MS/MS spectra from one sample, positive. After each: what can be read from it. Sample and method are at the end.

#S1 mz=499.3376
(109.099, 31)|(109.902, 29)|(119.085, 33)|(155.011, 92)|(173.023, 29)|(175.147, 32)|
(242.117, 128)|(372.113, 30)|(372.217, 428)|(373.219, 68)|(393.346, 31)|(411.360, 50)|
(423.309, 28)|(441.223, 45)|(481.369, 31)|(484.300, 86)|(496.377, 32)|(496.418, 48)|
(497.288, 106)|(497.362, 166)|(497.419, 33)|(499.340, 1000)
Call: No annotation. RT 591 s.

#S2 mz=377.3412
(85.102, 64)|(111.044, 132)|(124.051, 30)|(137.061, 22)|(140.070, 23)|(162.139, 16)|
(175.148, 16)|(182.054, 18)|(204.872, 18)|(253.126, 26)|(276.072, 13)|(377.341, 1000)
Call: Likely formula C25H44O2 ([M+H]+, ion C25H45O2+). (p = 0.96). RT 725 s.
Assigned peaks: 85.102: C6H13+; 111.044: C6H7O2+; 124.051: C7H8O2+•; 162.139: C12H18+•; 175.148: C13H19+; 377.341: C25H45O2+ precursor
Structure candidates for C25H44O2 [M+H]+, most likely first: 5-Nonadecylresorcinol, CCCCCCCCCCCCCCCCCCCc1cc(O)cc(O)c1, p=0.44; 4-nonadecoxyphenol, CCCCCCCCCCCCCCCCCCCOc1ccc(O)cc1, p=0.21; 2-(5-pentyltetradecyl)benzene-1,3-diol, CCCCCCCCCC(CCCCC)CCCCc1c(O)cccc1O, p=0.04; 3-nonadecoxyphenol, CCCCCCCCCCCCCCCCCCCOc1cccc(O)c1, p=0.03; other, p=0.28

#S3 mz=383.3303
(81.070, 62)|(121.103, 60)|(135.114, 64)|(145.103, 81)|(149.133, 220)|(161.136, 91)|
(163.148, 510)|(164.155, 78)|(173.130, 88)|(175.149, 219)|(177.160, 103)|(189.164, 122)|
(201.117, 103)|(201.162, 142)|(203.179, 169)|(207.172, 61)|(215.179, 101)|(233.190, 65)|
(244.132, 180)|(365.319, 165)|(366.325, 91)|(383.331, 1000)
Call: Ion formula C27H43O+; adduct and structure open. (p = 1.00). RT 509 s.
Assigned peaks: 81.070: C6H9+; 149.133: C11H17+; 163.148: C12H19+; 175.149: C13H19+; 189.164: C14H21+; 203.179: C15H23+; 215.179: C16H23+; 233.190: C16H25O+; 365.319: C27H41+; 383.331: C27H43O+ precursor

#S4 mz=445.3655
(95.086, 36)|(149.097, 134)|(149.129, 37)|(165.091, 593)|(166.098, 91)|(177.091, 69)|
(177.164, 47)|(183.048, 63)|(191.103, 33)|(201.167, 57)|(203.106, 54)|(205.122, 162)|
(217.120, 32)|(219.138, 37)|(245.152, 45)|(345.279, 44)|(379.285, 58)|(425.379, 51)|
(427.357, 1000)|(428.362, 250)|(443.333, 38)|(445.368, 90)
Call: Ion formula C29H49O3+; adduct and structure open. (p = 1.00). RT 603 s.
Assigned peaks: 149.097: C10H13O+; 165.091: C10H13O2+; 177.091: C11H13O2+; 177.164: C13H21+; 203.106: C13H15O2+; 205.122: C13H17O2+; 345.279: C23H37O2+; 427.357: C29H47O2+; 445.368: C29H49O3+ precursor
Structure candidates for C29H48O3 [M+H]+, most likely first: Cc1c(C)c2c(c(C)c1O)CCC(C)(CCCC(C)CCCC(C)CCCC(C)C=O)O2 (in silico), p=0.09; CC(C)=CCCC(C)CCCC(C)CCCC(C)(O)CCC1=C(C)C(=O)C(C)=C(C)C1=O, p=0.03; other, p=0.88

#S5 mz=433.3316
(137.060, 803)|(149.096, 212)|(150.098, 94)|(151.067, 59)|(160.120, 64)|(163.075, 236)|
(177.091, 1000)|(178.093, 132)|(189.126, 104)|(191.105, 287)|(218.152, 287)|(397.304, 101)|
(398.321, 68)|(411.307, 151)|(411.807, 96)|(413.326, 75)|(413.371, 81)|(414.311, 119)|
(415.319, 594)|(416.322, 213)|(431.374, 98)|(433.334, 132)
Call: Ion formula C27H45O4+; adduct and structure open. (p = 0.99). RT 595 s.
Assigned peaks: 137.060: C8H9O2+; 149.096: C10H13O+; 163.075: C10H11O2+; 177.091: C11H13O2+; 414.311: C27H42O3+•; 415.319: C27H43O3+; 433.334: C27H45O4+ precursor
Structure candidates for C27H44O4 [M+H]+, most likely first: Cc1cc(O)cc2c1OC(C)(CCCC(C)CCCC(C)CCCC(C)C(=O)O)CC2, p=0.11; other, p=0.89

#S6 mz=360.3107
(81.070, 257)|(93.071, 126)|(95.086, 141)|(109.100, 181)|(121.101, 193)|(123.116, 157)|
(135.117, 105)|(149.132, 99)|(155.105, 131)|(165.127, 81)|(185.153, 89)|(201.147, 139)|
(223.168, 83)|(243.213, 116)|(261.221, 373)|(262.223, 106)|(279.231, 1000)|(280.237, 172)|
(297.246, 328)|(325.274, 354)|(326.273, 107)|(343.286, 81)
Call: Likely formula C20H38O4 ([M+NH4]+, ion C20H42NO4+). Class: Fatty Acyls. (p = 0.91). RT 470 s.
Assigned peaks: 81.070: C6H9+; 95.086: C7H11+; 109.100: C8H13+; 121.101: C9H13+; 123.116: C9H15+; 135.117: C10H15+; 149.132: C11H17+; 165.127: C11H17O+; 185.153: C11H21O2+; 261.221: C18H29O+; 279.231: C18H31O2+; 325.274: C20H37O3+

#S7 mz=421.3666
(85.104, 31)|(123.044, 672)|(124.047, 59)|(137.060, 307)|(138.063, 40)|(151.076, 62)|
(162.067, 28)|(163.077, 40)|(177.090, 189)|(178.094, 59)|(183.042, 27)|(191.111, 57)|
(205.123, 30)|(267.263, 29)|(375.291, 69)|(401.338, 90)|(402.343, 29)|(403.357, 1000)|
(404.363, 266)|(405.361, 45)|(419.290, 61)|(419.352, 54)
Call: Likely formula C27H48O3 ([M+H]+, ion C27H49O3+). Class: Fatty Acyls. (p = 0.94). RT 627 s.
Assigned peaks: 123.044: C7H7O2+; 137.060: C8H9O2+; 151.076: C9H11O2+; 177.090: C11H13O2+; 403.357: C27H47O2+

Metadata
Sample origin: Mus musculus
Mass spectrometer: maXis
Preparation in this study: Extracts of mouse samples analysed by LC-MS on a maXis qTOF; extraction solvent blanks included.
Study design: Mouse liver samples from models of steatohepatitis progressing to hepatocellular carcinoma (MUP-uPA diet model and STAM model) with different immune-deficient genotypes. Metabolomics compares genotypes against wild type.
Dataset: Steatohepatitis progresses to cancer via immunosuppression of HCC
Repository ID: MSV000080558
